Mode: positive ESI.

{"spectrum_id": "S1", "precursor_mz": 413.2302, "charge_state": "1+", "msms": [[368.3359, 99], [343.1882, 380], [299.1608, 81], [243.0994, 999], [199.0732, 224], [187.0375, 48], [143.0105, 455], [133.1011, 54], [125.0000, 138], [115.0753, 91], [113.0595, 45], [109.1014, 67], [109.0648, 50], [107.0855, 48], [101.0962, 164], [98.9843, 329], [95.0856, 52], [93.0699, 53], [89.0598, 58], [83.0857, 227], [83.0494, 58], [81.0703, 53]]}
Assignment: Ion C18H38O8P+, likely [M+H]+ of C18H37O8P; structure open. Class: Organic phosphoric acids and derivatives. Confidence 0.92. tR 558 s.
Fragment ions: m/z 343.1882 C14H32O7P+ | m/z 243.0994 C8H20O6P+ | m/z 199.0732 C6H16O5P+ | m/z 187.0375 C4H12O6P+ | m/z 143.0105 C2H8O5P+ | m/z 133.1011 C10H13+ | m/z 125.0000 C2H6O4P+ | m/z 115.0753 C6H11O2+ | m/z 113.0595 C6H9O2+ | m/z 109.1014 C8H13+ | m/z 109.0648 C7H9O+ | m/z 107.0855 C8H11+ | m/z 101.0962 C6H13O+ | m/z 98.9843 H4O4P+ | m/z 95.0856 C7H11+ | m/z 93.0699 C7H9+ | m/z 89.0598 C4H9O2+ | m/z 83.0857 C6H11+ | m/z 83.0494 C5H7O+ | m/z 81.0703 C6H9+

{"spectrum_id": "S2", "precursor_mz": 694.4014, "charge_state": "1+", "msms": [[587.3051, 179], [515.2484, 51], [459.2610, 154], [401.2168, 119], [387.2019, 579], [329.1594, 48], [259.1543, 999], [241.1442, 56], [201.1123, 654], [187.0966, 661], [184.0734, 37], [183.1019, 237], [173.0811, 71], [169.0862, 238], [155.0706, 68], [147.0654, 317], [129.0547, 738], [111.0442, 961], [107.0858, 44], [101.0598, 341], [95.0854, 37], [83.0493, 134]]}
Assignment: Ion C33H60NO14+, likely [M+NH4]+ of C33H56O14; structure open. Class: Carboxylic acids and derivatives. Confidence 0.92. tR 559 s.
Fragment ions: m/z 401.2168 C20H33O8+ | m/z 387.2019 C19H31O8+ | m/z 329.1594 C16H25O7+ | m/z 259.1543 C13H23O5+ | m/z 241.1442 C13H21O4+ | m/z 201.1123 C10H17O4+ | m/z 187.0966 C9H15O4+ | m/z 183.1019 C10H15O3+ | m/z 173.0811 C8H13O4+ | m/z 169.0862 C9H13O3+ | m/z 155.0706 C8H11O3+ | m/z 147.0654 C6H11O4+ | m/z 129.0547 C6H9O3+ | m/z 111.0442 C6H7O2+ | m/z 107.0858 C8H11+ | m/z 101.0598 C5H9O2+ | m/z 83.0493 C5H7O+

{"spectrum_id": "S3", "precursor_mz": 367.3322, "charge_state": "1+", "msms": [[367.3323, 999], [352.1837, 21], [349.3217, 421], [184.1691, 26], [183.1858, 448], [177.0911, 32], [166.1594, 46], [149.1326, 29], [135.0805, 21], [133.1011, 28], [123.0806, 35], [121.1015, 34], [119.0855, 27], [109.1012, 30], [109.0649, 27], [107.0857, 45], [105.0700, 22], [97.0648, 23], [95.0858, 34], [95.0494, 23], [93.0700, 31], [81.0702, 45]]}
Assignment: Best ion formula, uncertain: C22H43N2O2+. Confidence 0.90. tR 560 s.
Fragment ions: m/z 367.3323 C22H43N2O2+ (precursor) | m/z 349.3217 C22H41N2O+ | m/z 184.1691 C11H22NO+ | m/z 183.1858 C11H23N2+ | m/z 177.0911 C11H13O2+ | m/z 166.1594 C11H20N+ | m/z 149.1326 C11H17+ | m/z 135.0805 C9H11O+ | m/z 133.1011 C10H13+ | m/z 123.0806 C8H11O+ | m/z 121.1015 C9H13+ | m/z 119.0855 C9H11+ | m/z 109.1012 C8H13+ | m/z 109.0649 C7H9O+ | m/z 107.0857 C8H11+ | m/z 105.0700 C8H9+ | m/z 97.0648 C6H9O+ | m/z 95.0858 C7H11+ | m/z 95.0494 C6H7O+ | m/z 93.0700 C7H9+ | m/z 81.0702 C6H9+

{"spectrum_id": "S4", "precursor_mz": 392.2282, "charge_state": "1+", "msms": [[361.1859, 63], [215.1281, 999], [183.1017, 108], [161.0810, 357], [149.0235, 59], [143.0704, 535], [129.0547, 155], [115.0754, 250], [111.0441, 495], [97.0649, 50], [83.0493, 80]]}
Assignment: Ion C18H34NO8+, likely [M+NH4]+ of C18H30O8; structure open. Confidence 1.00. tR 563 s.
Candidates for C18H30O8 [M+NH4]+, with the chance of each: COC(=O)CCCCC(=O)OCCCCOC(=O)CCCCC(=O)OC (31%) | something else (69%)
Fragment ions: m/z 361.1859 C17H29O8+ | m/z 215.1281 C11H19O4+ | m/z 183.1017 C10H15O3+ | m/z 161.0810 C7H13O4+ | m/z 149.0235 C8H5O3+ | m/z 143.0704 C7H11O3+ | m/z 129.0547 C6H9O3+ | m/z 115.0754 C6H11O2+ | m/z 111.0441 C6H7O2+ | m/z 97.0649 C6H9O+ | m/z 83.0493 C5H7O+

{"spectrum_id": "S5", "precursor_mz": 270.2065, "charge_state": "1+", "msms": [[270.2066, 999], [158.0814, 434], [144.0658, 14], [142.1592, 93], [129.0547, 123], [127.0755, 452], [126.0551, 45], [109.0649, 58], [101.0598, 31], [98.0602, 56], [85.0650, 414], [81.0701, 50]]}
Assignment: Best ion formula, uncertain: C15H28NO3+. Confidence 0.84. tR 564 s.
Fragment ions: m/z 270.2066 C15H28NO3+ (precursor) | m/z 158.0814 C7H12NO3+ | m/z 142.1592 C9H20N+ | m/z 129.0547 C6H9O3+ | m/z 127.0755 C7H11O2+ | m/z 126.0551 C6H8NO2+ | m/z 109.0649 C7H9O+ | m/z 101.0598 C5H9O2+ | m/z 98.0602 C5H8NO+ | m/z 85.0650 C5H9O+ | m/z 81.0701 C6H9+

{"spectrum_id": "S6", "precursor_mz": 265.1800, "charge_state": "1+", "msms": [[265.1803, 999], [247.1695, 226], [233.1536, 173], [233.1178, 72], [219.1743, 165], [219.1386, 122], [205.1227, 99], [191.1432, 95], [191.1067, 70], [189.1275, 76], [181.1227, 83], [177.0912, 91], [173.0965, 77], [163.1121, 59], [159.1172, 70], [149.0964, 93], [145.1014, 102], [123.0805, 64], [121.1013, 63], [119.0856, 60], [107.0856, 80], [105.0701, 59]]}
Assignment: The ion is C16H25O3+. Confidence 1.00. tR 565 s.
Fragment ions: m/z 265.1803 C16H25O3+ (precursor) | m/z 247.1695 C16H23O2+ | m/z 233.1536 C15H21O2+ | m/z 219.1743 C15H23O+ | m/z 219.1386 C14H19O2+ | m/z 205.1227 C13H17O2+ | m/z 191.1432 C13H19O+ | m/z 191.1067 C12H15O2+ | m/z 189.1275 C13H17O+ | m/z 181.1227 C11H17O2+ | m/z 177.0912 C11H13O2+ | m/z 163.1121 C11H15O+ | m/z 159.1172 C12H15+ | m/z 149.0964 C10H13O+ | m/z 145.1014 C11H13+ | m/z 123.0805 C8H11O+ | m/z 121.1013 C9H13+ | m/z 119.0856 C9H11+ | m/z 107.0856 C8H11+ | m/z 105.0701 C8H9+

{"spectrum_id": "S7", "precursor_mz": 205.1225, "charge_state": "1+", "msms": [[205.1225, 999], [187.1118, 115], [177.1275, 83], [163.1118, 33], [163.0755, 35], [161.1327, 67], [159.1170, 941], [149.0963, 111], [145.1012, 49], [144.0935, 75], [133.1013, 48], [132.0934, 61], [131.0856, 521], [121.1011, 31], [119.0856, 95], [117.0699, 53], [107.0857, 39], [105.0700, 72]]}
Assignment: The ion is C13H17O2+. Confidence 1.00. tR 565 s.
Fragment ions: m/z 205.1225 C13H17O2+ (precursor) | m/z 187.1118 C13H15O+ | m/z 177.1275 C12H17O+ | m/z 161.1327 C12H17+ | m/z 159.1170 C12H15+ | m/z 149.0963 C10H13O+ | m/z 145.1012 C11H13+ | m/z 133.1013 C10H13+ | m/z 131.0856 C10H11+ | m/z 119.0856 C9H11+ | m/z 117.0699 C9H9+ | m/z 107.0857 C8H11+ | m/z 105.0700 C8H9+

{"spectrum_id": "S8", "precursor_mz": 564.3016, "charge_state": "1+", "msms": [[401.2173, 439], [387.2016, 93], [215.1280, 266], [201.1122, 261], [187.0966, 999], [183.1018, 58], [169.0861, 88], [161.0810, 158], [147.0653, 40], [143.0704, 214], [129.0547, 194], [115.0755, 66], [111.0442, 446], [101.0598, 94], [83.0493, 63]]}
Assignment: Ion C26H46NO12+, likely [M+NH4]+ of C26H42O12; structure open. Class: Carboxylic acids and derivatives. Confidence 0.99. tR 565 s.
Fragment ions: m/z 401.2173 C20H33O8+ | m/z 387.2016 C19H31O8+ | m/z 215.1280 C11H19O4+ | m/z 201.1122 C10H17O4+ | m/z 187.0966 C9H15O4+ | m/z 183.1018 C10H15O3+ | m/z 169.0861 C9H13O3+ | m/z 161.0810 C7H13O4+ | m/z 147.0653 C6H11O4+ | m/z 143.0704 C7H11O3+ | m/z 129.0547 C6H9O3+ | m/z 115.0755 C6H11O2+ | m/z 111.0442 C6H7O2+ | m/z 101.0598 C5H9O2+ | m/z 83.0493 C5H7O+

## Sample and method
Source given for the study: Ocean Environmental Samples
Acquired on: Q Exactive
Sample: method: Q Exactive
Study: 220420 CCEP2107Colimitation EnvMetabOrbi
Keywords: Ocean
MassIVE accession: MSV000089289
